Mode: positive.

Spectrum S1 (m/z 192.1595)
55.0549 (37), 58.0658 (30), 59.0498 (150, C3H7O+), 69.0705 (31), 81.0704 (43, C6H9+), 98.0968 (520, C6H12N+), 114.0916 (52, C6H12NO+), 116.1072 (178, C6H14NO+), 138.1277 (33, C9H16N+), 156.1383 (320, C9H18NO+), 174.1488 (999, C9H20NO2+), 192.1594 (984, precursor)
ID: [M+H]+ of Triisopropanolamine (C9H21NO3); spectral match. CC(O)CN(CC(C)O)CC(C)O. Observed at 0.7 min.

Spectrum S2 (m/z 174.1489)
55.0549 (33, C4H7+), 56.0502 (19, C3H6N+), 58.0658 (29, C3H8N+), 59.0498 (125, C3H7O+), 69.0705 (24, C5H9+), 70.0658 (27, C4H8N+), 80.9484 (65), 81.0704 (33, C6H9+), 86.0606 (17, C4H8NO+), 96.0812 (23, C6H10N+), 98.0968 (372, C6H12N+), 114.0916 (35, C6H12NO+), 116.1072 (126, C6H14NO+), 138.1278 (22, C9H16N+), 156.1383 (193, C9H18NO+), 174.1488 (999, precursor)
ID: The ion is C9H20NO2+. Co-elutes with S1, which gives this ion as a fragment: possibly formed in the source. Observed at 0.7 min.

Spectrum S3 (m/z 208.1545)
55.0550 (20), 56.0502 (26, C3H6N+), 58.0658 (20), 59.0498 (139, C3H7O+), 70.0658 (257, C4H8N+), 74.0607 (109, C3H8NO+), 86.0970 (19), 88.0762 (118, C4H10NO+), 96.0812 (52, C6H10N+), 114.0917 (32, C6H12NO+), 132.1020 (99, C6H14NO2+), 146.1176 (639, C7H16NO2+), 150.1125 (130, C6H16NO3+), 208.1541 (999, precursor)
ID: The ion is C9H22NO4+. Observed at 0.8 min.
Ranked candidates for C9H22NO4 [M]+: 0.19 tris(2-hydroxyethyl)-(2-hydroxypropyl)azanium, CC(O)C[N+](CCO)(CCO)CCO; 0.81 not listed

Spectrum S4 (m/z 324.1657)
58.0659 (248, C3H8N+), 71.0497 (115, C4H7O+), 73.0655 (181, C4H9O+), 74.0607 (498, C3H8NO+), 82.0658 (129, C5H8N+), 84.0450 (130, C4H6NO+), 85.0290 (195, C4H5O2+), 87.0445 (377, C4H7O2+), 88.0765 (228, C4H10NO+), 94.0655 (107, C6H8N+), 95.0497 (121, C6H7O+), 98.0604 (291, C5H8NO+), 99.0445 (104, C5H7O2+), 101.0602 (161, C5H9O2+), 112.0758 (175, C6H10NO+), 113.0601 (146, C6H9O2+), 116.0709 (181, C5H10NO2+), 127.0393 (107, C6H7O3+), 130.0865 (999, C6H12NO2+), 131.0706 (133, C6H11O3+), 139.0391 (140, C7H7O3+), 144.1019 (153, C7H14NO2+), 146.0814 (178, C6H12NO3+), 172.0963 (103, C8H14NO3+), 274.1305 (217), 288.1430 (169), 292.1384 (461), 306.1550 (699, C13H24NO7+)
ID: C13H26NO8+; most likely C13H25NO8 as [M+H]+. No structure assigned. Observed at 0.8 min.

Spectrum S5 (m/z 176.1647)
56.0501 (39, C3H6N+), 58.0658 (115, C3H8N+), 59.0498 (94, C3H7O+), 68.0502 (65, C4H6N+), 70.0659 (51, C4H8N+), 72.0814 (30, C4H10N+), 74.0606 (166, C3H8NO+), 82.0657 (147, C5H8N+), 84.0448 (37), 84.0813 (68, C5H10N+), 88.0763 (59, C4H10NO+), 98.0969 (607, C6H12N+), 100.0759 (73), 100.1125 (231, C6H14N+), 101.0601 (190), 102.0553 (30), 116.0707 (47), 116.1073 (389, C6H14NO+), 118.0866 (91, C5H12NO2+), 118.1227 (35, C6H16NO+), 126.0917 (78), 134.1176 (41, C6H16NO2+), 140.1433 (50, C9H18N+), 144.1020 (478), 152.9390 (37), 153.9366 (40), 158.1540 (690, C9H20NO+), 176.1646 (999, precursor)
ID: C9H22NO2+; most likely C9H21NO2 as [M+H]+. No structure assigned. Observed at 0.8 min.
Ranked candidates for C9H21NO2 [M+H]+: 0.19 1-[2-hydroxypropyl(propyl)amino]propan-2-ol, CCCN(CC(C)O)CC(C)O; 0.04 1-[1-hydroxypropyl(propyl)amino]propan-1-ol, CCCN(C(O)CC)C(O)CC; 0.77 not listed

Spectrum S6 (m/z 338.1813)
58.0658 (999, C3H8N+), 70.0656 (135, C4H8N+), 74.0606 (514, C3H8NO+), 74.0968 (290, C4H12N+), 80.9482 (241), 84.0812 (129, C5H10N+), 85.0287 (236, C4H5O2+), 86.0604 (140, C4H8NO+), 87.0445 (308, C4H7O2+), 88.0761 (632, C4H10NO+), 97.0651 (149, C6H9O+), 98.0603 (279, C5H8NO+), 99.0440 (126, C5H7O2+), 100.0757 (120, C5H10NO+), 110.0602 (136, C6H8NO+), 112.0757 (298, C6H10NO+), 118.0862 (240, C5H12NO2+), 128.0704 (124, C6H10NO2+), 130.0863 (360, C6H12NO2+), 142.0869 (180, C7H12NO2+), 144.1019 (631, C7H14NO2+), 160.0969 (578, C7H14NO3+), 164.9207 (142), 174.1124 (316, C8H16NO3+), 270.1349 (120, C13H20NO5+), 288.1429 (122), 306.1529 (347), 320.1721 (549, C14H26NO7+)
ID: C14H28NO8+; most likely C14H27NO8 as [M+H]+. No structure assigned. Likely class: Organooxygen compounds. Observed at 0.8 min.

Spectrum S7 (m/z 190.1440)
58.0656 (25), 59.0498 (38, C3H7O+), 70.0658 (33, C4H8N+), 83.0498 (25), 88.0762 (37, C4H10NO+), 98.0966 (25), 107.9067 (51), 112.0760 (39, C6H10NO+), 114.0916 (55, C6H12NO+), 116.1071 (29, C6H14NO+), 125.9169 (23), 128.1071 (694, C7H14NO+), 132.1020 (23), 166.9430 (69), 172.1330 (51, C9H18NO2+), 190.1439 (999, precursor)
ID: C9H20NO3+; most likely C9H19NO3 as [M+H]+. No structure assigned. Observed at 0.9 min.

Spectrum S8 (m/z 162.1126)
70.0659 (32), 98.0969 (999, C6H12N+), 100.0248 (112), 116.1073 (356, C6H14NO+), 118.0350 (74), 126.0914 (59, C7H12NO+), 134.1175 (65, C6H16NO2+), 144.1020 (401, C7H14NO2+)
ID: The ion is C7H16NO3+. Observed at 1.0 min.

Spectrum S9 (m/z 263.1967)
59.0498 (51, C3H7O+), 72.0450 (123, C3H6NO+), 98.0968 (209, C6H12N+), 114.0916 (64, C6H12NO+), 116.1072 (66, C6H14NO+), 130.0863 (528, C6H12NO2+), 156.1383 (374, C9H18NO+), 164.9205 (34), 174.1488 (999, C9H20NO2+), 263.1994 (84, precursor)
ID: C12H27N2O4+; most likely C12H26N2O4 as [M+H]+. No structure assigned. Observed at 1.0 min.

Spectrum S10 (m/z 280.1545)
70.0367 (16), 74.0969 (13, C4H12N+), 96.0809 (10, C6H10N+), 98.0602 (9, C5H8NO+), 134.0965 (43, C9H12N+), 135.1046 (10, C9H13N+•), 148.0753 (9, C9H10NO+), 150.0901 (9), 162.0911 (18, C10H12NO+), 164.9204 (19), 178.0863 (10, C10H12NO2+), 182.1175 (55, C10H16NO2+), 192.1015 (19, C11H14NO2+), 194.1174 (19, C11H16NO2+), 202.0865 (9, C12H12NO2+), 202.1254 (9), 208.1325 (11), 216.1023 (16, C13H14NO2+), 216.1381 (13, C14H18NO+), 220.1333 (18, C13H18NO2+), 234.1490 (25, C14H20NO2+), 235.1068 (14), 262.1089 (28), 262.1443 (42, C15H20NO3+), 262.1761 (11), 263.1027 (15), 274.9001 (39), 280.1544 (999, precursor)
ID: The ion is C15H22NO4+. Observed at 1.0 min.

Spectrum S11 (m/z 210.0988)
57.0453 (17, C2H5N2+), 122.0602 (19), 126.0662 (57, C5H8N3O+), 134.0967 (13), 136.0750 (11), 150.0543 (18), 150.0902 (13), 154.0608 (40, C6H8N3O2+), 164.0700 (37, C7H8N4O+•), 164.1062 (20), 164.1431 (23), 182.1021 (11), 186.9053 (12), 192.0650 (44, C8H8N4O2+•), 192.1001 (57), 192.1375 (16), 195.0750 (257, C7H9N5O2+•), 210.0978 (999, precursor)
ID: C8H12N5O2+; most likely C8H11N5O2 as [M+H]+. No structure assigned. Observed at 1.1 min.
Ranked candidates for C8H11N5O2 [M+H]+: 0.08 8-hydroxy-6-imino-1,3,9-trimethylpurin-2-one, Cn1c(=N)c2nc(O)n(C)c2n(C)c1=O; 0.06 2-amino-6-methoxy-7,9-dimethylpurin-8-one, COc1nc(N)nc2c1n(C)c(=O)n2C; 0.04 8-Aminocaffeine, Cn1c(=O)c2c(nc(N)n2C)n(C)c1=O; 0.03 Cn1c(=O)c2c(nc(O)n2C)n(C)c1=N (in silico); 0.79 not listed

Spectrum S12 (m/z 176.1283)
58.0659 (40, C3H8N+), 92.9008 (44), 98.0969 (709, C6H12N+), 101.0599 (59, C5H9O2+), 116.1073 (934, C6H14NO+), 128.9512 (44), 134.1176 (429, C6H16NO2+), 134.9290 (39), 140.1069 (41, C8H14NO+), 146.9615 (42), 151.9377 (39), 152.9386 (108), 153.9366 (64), 158.1176 (999, C8H16NO2+), 163.0172 (31)
ID: C8H18NO3+; most likely C8H17NO3 as [M+H]+. No structure assigned. Observed at 1.2 min.
Ranked candidates for C8H17NO3 [M+H]+: 0.12 N,N-bis(2-hydroxypropyl)acetamide, CC(=O)N(CC(C)O)CC(C)O; 0.88 not listed

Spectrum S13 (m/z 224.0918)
79.0549 (41, C6H7+), 102.9485 (58), 106.0652 (106, C7H8N+), 114.9488 (44), 132.9593 (59), 134.0601 (171, C8H8NO+), 137.9646 (42), 150.0546 (55, C8H8NO2+), 152.0707 (999, C8H10NO2+), 153.9587 (59), 155.9747 (490), 156.9827 (177), 159.9462 (58), 164.0701 (82, C9H10NO2+), 174.9927 (52), 177.9564 (388), 178.0861 (108, C10H12NO2+), 180.0656 (994, C9H10NO3+), 180.1019 (46, C10H14NO2+), 192.0297 (48), 200.9243 (47), 200.9725 (268), 200.9916 (45), 206.0807 (132, C11H12NO3+), 206.1168 (62), 206.1544 (51), 218.9334 (43), 224.0900 (214, precursor)
ID: The ion is C11H14NO4+. Observed at 1.3 min.

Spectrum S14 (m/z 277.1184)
74.0970 (26, C4H12N+), 128.0192 (31), 146.0299 (20), 164.0152 (16), 171.0796 (16), 186.0904 (20), 213.1033 (122, C13H13N2O+), 214.0876 (22, C13H12NO2+), 215.1180 (42, C13H15N2O+), 231.1129 (180, C13H15N2O2+), 232.0967 (23, C13H14NO3+), 233.1283 (43, C13H17N2O2+), 245.0906 (17), 249.1230 (20), 259.0770 (23), 259.1084 (153, C14H15N2O3+), 259.1408 (37), 260.1264 (24), 277.1185 (999, precursor)
ID: The ion is C14H17N2O4+. Observed at 1.4 min.

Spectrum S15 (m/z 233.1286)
55.0184 (7, C3H3O+), 91.0542 (10, C7H7+), 111.9684 (13), 131.0856 (12, C10H11+), 143.0856 (11, C11H11+), 159.0797 (18), 187.0387 (12), 187.0738 (17), 187.1235 (163, C12H15N2+), 189.1000 (9), 189.1385 (68, C12H17N2+), 205.1337 (18, C12H17N2O+), 215.1183 (46, C13H15N2O+), 233.1281 (999, precursor)
ID: The ion is C13H17N2O2+. Observed at 1.5 min.

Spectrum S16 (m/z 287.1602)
56.0500 (60, C3H6N+), 57.0704 (68, C4H9+), 60.0450 (294, C2H6NO+), 74.0967 (193, C4H12N+), 82.0655 (159, C5H8N+), 83.0495 (530, C5H7O+), 84.0448 (366, C4H6NO+), 98.0605 (136, C5H8NO+), 100.0759 (98, C5H10NO+), 101.0604 (84, C5H9O2+), 109.0645 (56, C7H9O+), 110.0603 (311, C6H8NO+), 111.0444 (778, C6H7O2+), 118.0867 (346, C5H12NO2+), 126.0551 (461, C6H8NO2+), 128.0706 (778, C6H10NO2+), 139.0395 (54, C7H7O3+), 149.0601 (62, C9H9O2+), 152.0707 (269, C8H10NO2+), 153.0543 (60, C8H9O3+), 155.0850 (66, C12H11+), 170.0810 (999, C8H12NO3+), 199.0411 (62), 225.1820 (62), 227.0768 (94), 227.1046 (89), 227.1391 (71, C11H19N2O3+)
ID: The ion is C13H23N2O5+. Observed at 1.6 min.

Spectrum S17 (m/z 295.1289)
86.0967 (93, C5H12N+), 131.0857 (64, C10H11+), 136.0758 (72, C8H10NO+), 138.0915 (86, C8H12NO+), 145.0643 (59, C10H9O+), 161.0589 (86), 161.0959 (78, C11H13O+), 175.1236 (55, C11H15N2+), 189.0544 (59, C11H9O3+), 189.0912 (62, C12H13O2+), 190.0866 (74, C11H12NO2+), 203.0687 (64), 206.1317 (80), 217.1337 (105, C13H17N2O+), 231.1126 (59, C13H15N2O2+), 232.0966 (80, C13H14NO3+), 232.1213 (73, C13H16N2O2+•), 233.1285 (84, C13H17N2O2+), 245.1287 (141), 249.0869 (79, C12H13N2O4+), 249.1218 (133), 250.1081 (96, C13H16NO4+), 263.1059 (190), 263.1385 (163), 277.0839 (66), 277.1184 (400, C14H17N2O4+), 277.1556 (111), 295.1294 (999, precursor)
ID: The ion is C14H19N2O5+. Observed at 1.8 min.

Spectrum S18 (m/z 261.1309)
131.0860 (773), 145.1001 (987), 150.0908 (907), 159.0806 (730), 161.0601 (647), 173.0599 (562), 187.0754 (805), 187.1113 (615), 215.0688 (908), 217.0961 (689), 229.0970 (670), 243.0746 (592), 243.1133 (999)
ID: Unassigned. Observed at 1.8 min.

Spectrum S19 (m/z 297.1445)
74.0969 (166, C4H12N+), 83.0500 (102, C5H7O+), 105.0701 (105, C8H9+), 109.0650 (106, C7H9O+), 110.0602 (240, C6H8NO+), 119.0855 (130, C9H11+), 124.0757 (439, C7H10NO+), 135.0804 (106, C9H11O+), 138.0546 (124, C7H8NO2+), 147.0807 (124, C10H11O+), 162.0915 (121, C10H12NO+), 163.0752 (120, C10H11O2+), 175.0755 (112, C11H11O2+), 189.0898 (110), 191.0697 (129), 192.1023 (111, C11H14NO2+), 208.0974 (135, C11H14NO3+), 222.0902 (142, C12H14O4+•), 234.1113 (112), 235.1072 (149), 237.0853 (112), 237.1237 (102, C12H17N2O3+), 251.1017 (210), 251.1385 (182), 279.0963 (240), 279.1338 (306, C14H19N2O4+), 280.1174 (114), 297.1447 (999, precursor)
ID: The ion is C14H21N2O5+. Observed at 2.0 min.

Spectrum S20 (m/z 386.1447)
57.0706 (94, C4H9+), 69.0340 (33), 74.0971 (999, C4H12N+), 110.0601 (38), 112.0476 (40), 119.0858 (32), 121.8555 (34), 189.0910 (58, C12H13O2+), 194.9636 (34), 205.1198 (35), 220.0617 (65, C11H10NO4+), 259.0967 (43, C15H15O4+), 263.0923 (40), 305.1026 (55, C16H17O6+), 308.1140 (42, C15H18NO6+), 368.1384 (37), 369.1198 (50, C17H21O9+)
ID: Best ion formula, uncertain: C17H24NO9+. This ion alone may not settle the call. Observed at 2.0 min.

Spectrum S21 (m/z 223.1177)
59.0498 (538, C3H7O+), 87.0447 (99, C4H7O2+), 89.0602 (88, C4H9O2+), 103.0394 (32), 117.0549 (999, C5H9O3+), 219.2749 (45)
ID: C9H19O6+; most likely C9H18O6 as [M+H]+. No structure assigned. Observed at 2.1 min.
Ranked candidates for C9H18O6 [M+H]+: 0.22 methyl 2-[2-[2-(2-hydroxyethoxy)ethoxy]ethoxy]acetate, COC(=O)COCCOCCOCCO; 0.12 2-[2-(2-hydroxyethoxy)ethoxy]ethyl 2-methoxyacetate, COCC(=O)OCCOCCOCCO; 0.66 not listed

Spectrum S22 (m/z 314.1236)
59.0497 (92, C3H7O+), 74.0971 (310), 87.0446 (316, C4H7O2+), 89.0602 (777, C4H9O2+), 103.0394 (999, C4H7O3+), 103.0754 (63, C5H11O2+), 131.0703 (230, C6H11O3+), 133.0860 (342, C6H13O3+), 136.0746 (52), 138.0544 (48), 147.0650 (92, C6H11O4+), 162.0899 (51), 175.0961 (102, C8H15O4+), 177.1115 (76), 208.0589 (47), 208.0960 (63), 218.8686 (176), 218.9820 (215), 224.0907 (52), 233.0792 (52), 236.0921 (72, C12H14NO4+), 250.1070 (73, C13H16NO4+), 252.0594 (52), 276.8734 (55), 279.0875 (56, C14H15O6+), 296.1120 (73), 297.1535 (65), 308.8983 (121)
ID: The ion is C14H20NO7+. Observed at 2.3 min.

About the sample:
Source given for the study: environmental samples
MS platform: Q Exactive
Preparation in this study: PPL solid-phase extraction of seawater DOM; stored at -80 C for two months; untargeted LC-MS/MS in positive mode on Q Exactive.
This injection: time: start (T0); depth: 95m; material: seawater dissolved organic matter (PPL extract); setting: shipboard incubation experiment; method: LC-MS/MS positive mode, Q Exactive
Title: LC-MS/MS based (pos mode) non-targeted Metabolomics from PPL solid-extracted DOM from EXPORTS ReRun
Tags: dom, EXPORTS, Marine Metabolomics
Accession: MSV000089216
